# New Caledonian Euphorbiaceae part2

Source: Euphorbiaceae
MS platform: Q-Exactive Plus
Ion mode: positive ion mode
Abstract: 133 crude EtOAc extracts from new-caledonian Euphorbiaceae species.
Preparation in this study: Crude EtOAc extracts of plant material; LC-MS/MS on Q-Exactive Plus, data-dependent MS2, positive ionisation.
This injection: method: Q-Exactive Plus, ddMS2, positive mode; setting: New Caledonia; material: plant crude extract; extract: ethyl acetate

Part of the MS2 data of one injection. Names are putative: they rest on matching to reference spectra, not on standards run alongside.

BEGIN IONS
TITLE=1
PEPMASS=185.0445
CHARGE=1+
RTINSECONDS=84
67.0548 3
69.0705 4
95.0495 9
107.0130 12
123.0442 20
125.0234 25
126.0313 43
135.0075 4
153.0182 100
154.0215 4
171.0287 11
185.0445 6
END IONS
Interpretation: Putatively Methylgallate (C8H8O5, [M+H]+): COC(=O)c1cc(O)c(O)c(O)c1.
Peaks: 67.0548 = C5H7+; 69.0705 = C5H9+; 95.0495 = C6H7O+ (C2H2O4 lost); 123.0442 = C7H7O2+ (CH2O3 lost); 125.0234 = C6H5O3+ (piece *c1cc(O)c(O)c(O)c1); 126.0313 = C6H6O3+•; 153.0182 = C7H5O4+ (CH4O lost); 171.0287 = C7H7O5+ (CH2 lost); 185.0445 = C8H9O5+ (precursor)

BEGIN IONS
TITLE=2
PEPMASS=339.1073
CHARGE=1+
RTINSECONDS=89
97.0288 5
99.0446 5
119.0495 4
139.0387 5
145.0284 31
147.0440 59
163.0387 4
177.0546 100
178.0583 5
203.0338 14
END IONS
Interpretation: Tentative: 1,3,4-trihydroxy-5-[(E)-3-(4-hydroxyphenyl)prop-2-enoyl]oxycyclohexane-1-carboxylic acid (C16H18O8, [M+H]+), O=C(C=Cc1ccc(O)cc1)OC1CC(O)(C(=O)O)CC(O)C1O, or a close isomer.
Peaks: 119.0495 = C8H7O+; 145.0284 = C9H5O2+; 147.0440 = C9H7O2+; 177.0546 = C10H9O3+

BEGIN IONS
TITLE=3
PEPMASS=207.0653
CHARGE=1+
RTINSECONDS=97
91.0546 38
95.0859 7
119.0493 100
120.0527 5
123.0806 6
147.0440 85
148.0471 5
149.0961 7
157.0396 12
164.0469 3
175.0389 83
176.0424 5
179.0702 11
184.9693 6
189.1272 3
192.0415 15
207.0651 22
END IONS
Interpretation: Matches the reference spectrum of Sinapic acid. Formula C11H12O5, ion [M+H-H2O]+, structure Oc1c(OC)cc(C=CC(=O)O)cc1OC.
Peaks: 91.0546 = C7H7+ benzyl/tropylium; 119.0493 = C8H7O+ (C3H4O3 lost); 147.0440 = C9H7O2+ coumaroyl acylium; 175.0389 = C10H7O3+ (CH4O lost); 179.0702 = C10H11O3+ (CO lost); 192.0415 = C10H8O4+•; 207.0651 = C11H11O4+ (precursor)

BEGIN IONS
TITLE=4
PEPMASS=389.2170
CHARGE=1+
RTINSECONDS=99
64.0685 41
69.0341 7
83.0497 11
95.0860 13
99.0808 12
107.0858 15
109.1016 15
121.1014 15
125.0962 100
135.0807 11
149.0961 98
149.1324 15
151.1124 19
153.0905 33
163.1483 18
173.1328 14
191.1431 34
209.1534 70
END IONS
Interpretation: Level 3: C19H32O8 | [M+H]+ | icariside B5 or isomer | CC1=CC(=O)CC(C)(C)C1(O)CCC(C)OC1OC(CO)C(O)C(O)C1O.
Peaks: 83.0497 = C5H7O+; 95.0860 = C7H11+; 99.0808 = C6H11O+; 107.0858 = C8H11+; 109.1016 = C8H13+; 121.1014 = C9H13+; 125.0962 = C8H13O+; 135.0807 = C9H11O+; 149.0961 = C10H13O+; 149.1324 = C11H17+; 151.1124 = C10H15O+; 153.0905 = C9H13O2+; 163.1483 = C12H19+; 173.1328 = C13H17+; 191.1431 = C13H19O+; 209.1534 = C13H21O2+

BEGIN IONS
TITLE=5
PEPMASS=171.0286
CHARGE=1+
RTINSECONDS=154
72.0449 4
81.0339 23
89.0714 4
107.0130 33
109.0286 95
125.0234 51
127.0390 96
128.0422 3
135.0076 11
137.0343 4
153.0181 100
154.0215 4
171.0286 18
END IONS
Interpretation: Level 2: Gallic acid | C7H6O5 | [M+H]+ | O=C(O)c1cc(O)c(O)c(O)c1.
Peaks: 81.0339 = C5H5O+ (C2H2O4 lost); 109.0286 = C6H5O2+ (CH2O3 lost); 125.0234 = C6H5O3+ (CH2O2 lost); 127.0390 = C6H7O3+ (CO2 lost); 153.0181 = C7H5O4+ (H2O lost); 171.0286 = C7H7O5+ (precursor)

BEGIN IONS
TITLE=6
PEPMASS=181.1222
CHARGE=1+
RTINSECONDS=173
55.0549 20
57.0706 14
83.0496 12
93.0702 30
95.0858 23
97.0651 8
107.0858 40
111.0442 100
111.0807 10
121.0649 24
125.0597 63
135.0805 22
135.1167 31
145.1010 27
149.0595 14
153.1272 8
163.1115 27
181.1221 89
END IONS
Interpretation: Ion C11H17O2+; neutral C11H16O2, RDBE 4; structure open.
Peaks: 55.0549 = C4H7+; 57.0706 = C4H9+; 83.0496 = C5H7O+ (C6H10O lost); 93.0702 = C7H9+ (C4H8O2 lost); 95.0858 = C7H11+ (C4H6O2 lost); 97.0651 = C6H9O+ (C5H8O lost); 107.0858 = C8H11+ (C3H6O2 lost); 111.0442 = C6H7O2+ (C5H10 lost); 111.0807 = C7H11O+ (C4H6O lost); 121.0649 = C8H9O+ (C3H8O lost); 125.0597 = C7H9O2+ (C4H8 lost); 135.0805 = C9H11O+ (C2H6O lost); 135.1167 = C10H15+ (CH2O2 lost); 145.1010 = C11H13+ (2 H2O lost); 153.1272 = C10H17O+ (CO lost); 163.1115 = C11H15O+ (H2O lost); 181.1221 = C11H17O2+ (precursor)

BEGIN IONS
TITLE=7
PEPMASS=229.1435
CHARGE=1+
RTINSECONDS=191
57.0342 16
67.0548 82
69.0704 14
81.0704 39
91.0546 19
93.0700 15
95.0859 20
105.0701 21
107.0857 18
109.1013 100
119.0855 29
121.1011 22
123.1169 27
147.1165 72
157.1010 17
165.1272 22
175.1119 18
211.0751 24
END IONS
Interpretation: C12H21O4+ fits the precursor and fragments; [M+H]+ of C12H20O4. Structure not assigned.
Peaks: 57.0342 = C3H5O+; 67.0548 = C5H7+; 69.0704 = C5H9+; 81.0704 = C6H9+; 91.0546 = C7H7+; 93.0700 = C7H9+; 95.0859 = C7H11+; 105.0701 = C8H9+; 107.0857 = C8H11+; 109.1013 = C8H13+; 119.0855 = C9H11+; 121.1011 = C9H13+; 123.1169 = C9H15+; 147.1165 = C11H15+ (CH6O4 lost); 157.1010 = C12H13+ (H8O4 lost); 165.1272 = C11H17O+ (CH2O2 + H2O lost); 175.1119 = C12H15O+ (3 H2O lost)

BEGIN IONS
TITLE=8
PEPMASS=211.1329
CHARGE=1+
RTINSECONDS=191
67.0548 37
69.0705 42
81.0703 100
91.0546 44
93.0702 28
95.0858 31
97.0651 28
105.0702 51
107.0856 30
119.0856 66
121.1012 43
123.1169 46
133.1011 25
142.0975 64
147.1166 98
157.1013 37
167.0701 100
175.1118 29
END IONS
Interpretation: Unknown.

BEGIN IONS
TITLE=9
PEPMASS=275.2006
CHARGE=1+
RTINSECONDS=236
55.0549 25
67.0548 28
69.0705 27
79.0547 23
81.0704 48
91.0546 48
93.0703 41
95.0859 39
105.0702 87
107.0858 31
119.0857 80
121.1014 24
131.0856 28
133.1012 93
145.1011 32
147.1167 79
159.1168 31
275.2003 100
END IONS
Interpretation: Unassigned.

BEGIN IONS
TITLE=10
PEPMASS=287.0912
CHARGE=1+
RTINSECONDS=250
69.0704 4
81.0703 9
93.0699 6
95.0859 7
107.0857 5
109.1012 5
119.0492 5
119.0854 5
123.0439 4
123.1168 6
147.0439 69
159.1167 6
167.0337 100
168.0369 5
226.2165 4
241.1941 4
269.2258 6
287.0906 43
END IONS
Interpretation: Tentative: Sakuranetin (C16H14O5, [M+H]+), C1(=O)CC(c2ccc(O)cc2)Oc2cc(OC)cc(O)c21, or a close isomer.
Peaks: 119.0492 = C8H7O+; 123.0439 = C7H7O2+; 147.0439 = C9H7O2+; 167.0337 = C8H7O4+; 287.0906 = C16H15O5+ (precursor)

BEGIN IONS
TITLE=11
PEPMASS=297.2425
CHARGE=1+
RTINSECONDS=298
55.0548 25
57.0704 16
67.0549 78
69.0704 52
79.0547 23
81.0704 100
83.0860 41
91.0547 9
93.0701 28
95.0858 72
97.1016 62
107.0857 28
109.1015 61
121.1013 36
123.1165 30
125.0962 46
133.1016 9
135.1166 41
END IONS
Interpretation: C18H34O4, seen as [M+H-H2O]+: FA 18:1;O2.
Peaks: 55.0548 = C4H7+; 57.0704 = C4H9+; 67.0549 = C5H7+; 69.0704 = C5H9+; 79.0547 = C6H7+; 81.0704 = C6H9+; 83.0860 = C6H11+; 91.0547 = C7H7+; 93.0701 = C7H9+; 95.0858 = C7H11+; 97.1016 = C7H13+; 107.0857 = C8H11+; 109.1015 = C8H13+; 121.1013 = C9H13+; 123.1165 = C9H15+; 125.0962 = C8H13O+; 133.1016 = C10H13+; 135.1166 = C10H15+

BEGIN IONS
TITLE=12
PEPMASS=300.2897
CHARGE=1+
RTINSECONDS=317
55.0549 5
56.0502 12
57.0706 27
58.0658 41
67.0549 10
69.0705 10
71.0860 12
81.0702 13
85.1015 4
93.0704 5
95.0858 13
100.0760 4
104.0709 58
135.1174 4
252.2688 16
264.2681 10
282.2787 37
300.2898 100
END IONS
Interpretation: Ion C18H38NO2+; neutral C18H37NO2, RDBE 1; structure open.
Peaks: 55.0549 = C4H7+; 56.0502 = C3H6N+; 57.0706 = C4H9+; 58.0658 = C3H8N+; 67.0549 = C5H7+; 69.0705 = C5H9+; 71.0860 = C5H11+; 81.0702 = C6H9+; 85.1015 = C6H13+; 93.0704 = C7H9+; 95.0858 = C7H11+; 100.0760 = C5H10NO+; 104.0709 = C4H10NO2+; 135.1174 = C10H15+; 252.2688 = C17H34N+ (CH4O2 lost); 264.2681 = C18H34N+ (2 H2O lost); 282.2787 = C18H36NO+ (H2O lost); 300.2898 = C18H38NO2+ (precursor)

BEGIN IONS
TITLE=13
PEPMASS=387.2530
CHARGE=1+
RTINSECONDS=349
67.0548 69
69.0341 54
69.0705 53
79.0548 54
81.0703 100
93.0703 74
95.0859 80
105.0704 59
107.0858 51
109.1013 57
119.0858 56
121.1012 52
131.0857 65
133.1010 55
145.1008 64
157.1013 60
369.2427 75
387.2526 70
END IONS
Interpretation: C24H34O4, [M+H]+: Bufalin or an isomer (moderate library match). CC12CCC(O)CC1CCC1C2CCC2(C)C(c3ccc(=O)oc3)CCC12O.
Peaks: 67.0548 = C5H7+; 69.0705 = C5H9+; 79.0548 = C6H7+; 81.0703 = C6H9+; 93.0703 = C7H9+; 95.0859 = C7H11+; 105.0704 = C8H9+; 107.0858 = C8H11+; 109.1013 = C8H13+; 119.0858 = C9H11+; 121.1012 = C9H13+; 131.0857 = C10H11+; 133.1010 = C10H13+; 145.1008 = C11H13+; 157.1013 = C12H13+; 387.2526 = C24H35O4+ (precursor)

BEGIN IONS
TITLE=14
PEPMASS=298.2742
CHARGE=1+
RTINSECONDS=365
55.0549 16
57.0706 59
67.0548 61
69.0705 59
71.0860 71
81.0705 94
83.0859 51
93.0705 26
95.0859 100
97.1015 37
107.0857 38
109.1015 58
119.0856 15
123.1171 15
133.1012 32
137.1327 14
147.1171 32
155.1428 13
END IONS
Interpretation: [M+NH4]+ of C18H32O2. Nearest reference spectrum Chaulmoogric Acid, O=C(O)CCCCCCCCCCCCC1C=CCC1; the fit is partial, so an isomer is as likely. Branching and double-bond position are not determined by this spectrum.
Peaks: 55.0549 = C4H7+; 57.0706 = C4H9+; 67.0548 = C5H7+; 69.0705 = C5H9+; 71.0860 = C5H11+; 81.0705 = C6H9+; 83.0859 = C6H11+; 93.0705 = C7H9+; 95.0859 = C7H11+; 97.1015 = C7H13+; 107.0857 = C8H11+; 109.1015 = C8H13+; 119.0856 = C9H11+; 123.1171 = C9H15+; 133.1012 = C10H13+; 147.1171 = C11H15+

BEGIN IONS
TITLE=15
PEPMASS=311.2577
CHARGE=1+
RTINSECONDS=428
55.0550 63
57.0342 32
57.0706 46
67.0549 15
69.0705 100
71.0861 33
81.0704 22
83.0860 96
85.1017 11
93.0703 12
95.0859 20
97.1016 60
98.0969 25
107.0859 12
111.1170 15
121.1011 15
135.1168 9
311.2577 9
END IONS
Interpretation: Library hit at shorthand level: MG 16:1 | C19H36O4 | [M+H-H2O]+.
Peaks: 55.0550 = C4H7+; 57.0342 = C3H5O+; 57.0706 = C4H9+; 67.0549 = C5H7+; 69.0705 = C5H9+; 71.0861 = C5H11+; 81.0704 = C6H9+; 83.0860 = C6H11+; 85.1017 = C6H13+; 93.0703 = C7H9+; 95.0859 = C7H11+; 97.1016 = C7H13+; 107.0859 = C8H11+; 111.1170 = C8H15+; 121.1011 = C9H13+; 135.1168 = C10H15+; 311.2577 = C19H35O3+ (precursor)

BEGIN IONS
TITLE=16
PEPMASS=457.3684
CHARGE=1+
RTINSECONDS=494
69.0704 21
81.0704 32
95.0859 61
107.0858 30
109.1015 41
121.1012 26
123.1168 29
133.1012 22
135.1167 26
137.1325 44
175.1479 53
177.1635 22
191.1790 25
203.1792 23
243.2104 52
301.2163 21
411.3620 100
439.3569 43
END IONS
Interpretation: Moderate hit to Oleanolic acid, CC1(C)CCC2(C(=O)O)CCC3(C)C(=CCC4C5(C)CCC(O)C(C)(C)C5CCC43C)C2C1; C30H48O3 as [M+H]+. The formula is firmer than the structure. Ambiguous: Ursolic acid (CC1CCC2(C(=O)O)CCC3(C)C(=CCC4C5(C)CCC(O)C(C)(C)C5CCC43C)C2C1C) fits too.
Peaks: 69.0704 = C5H9+; 81.0704 = C6H9+; 95.0859 = C7H11+; 107.0858 = C8H11+; 109.1015 = C8H13+; 121.1012 = C9H13+; 123.1168 = C9H15+; 133.1012 = C10H13+; 135.1167 = C10H15+; 175.1479 = C13H19+; 177.1635 = C13H21+; 191.1790 = C14H23+; 203.1792 = C15H23+; 411.3620 = C29H47O+ (CH2O2 lost); 439.3569 = C30H47O2+ (H2O lost)
